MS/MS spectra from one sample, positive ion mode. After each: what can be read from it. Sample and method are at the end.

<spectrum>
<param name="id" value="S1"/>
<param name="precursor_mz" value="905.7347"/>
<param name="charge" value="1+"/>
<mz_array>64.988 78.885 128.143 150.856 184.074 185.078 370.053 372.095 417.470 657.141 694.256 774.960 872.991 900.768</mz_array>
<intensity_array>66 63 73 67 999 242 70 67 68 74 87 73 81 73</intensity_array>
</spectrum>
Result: Unknown. Elutes at 1139 s.

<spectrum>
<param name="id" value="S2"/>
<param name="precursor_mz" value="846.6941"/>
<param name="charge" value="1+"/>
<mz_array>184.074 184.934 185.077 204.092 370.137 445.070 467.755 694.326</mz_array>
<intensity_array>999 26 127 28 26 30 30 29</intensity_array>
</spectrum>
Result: Level 3: PC 40:0 | C48H96NO8P | [M+H]+. Only the total of carbons and double bonds is known. Elutes at 1087 s.
Annotated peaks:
- 184.074 C9H12O4+•

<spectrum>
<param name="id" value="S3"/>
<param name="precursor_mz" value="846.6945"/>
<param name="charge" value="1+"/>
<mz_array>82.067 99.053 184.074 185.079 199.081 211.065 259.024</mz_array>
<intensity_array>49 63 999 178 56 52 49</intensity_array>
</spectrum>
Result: phosphatidylcholine; PC 40:0; C48H96NO8P; [M+H]+. Elutes at 1120 s.
Annotated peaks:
- 82.067 C5H8N+

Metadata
Sample origin: Komagataella phaffii
Instrument: Q Exactive HF
Study design: Lipidomics of the yeast Komagataella phaffii by reverse-phase LC-MS/MS in positive ion mode. The runs appear to be replicate injections or cultures of one condition, so no group comparison is defined.
Extract: lipid extract
Method: reverse phase C18 (HSS T3), positive mode, Q Exactive HF
Data set: Komagataella phaffii lipids RP 27min
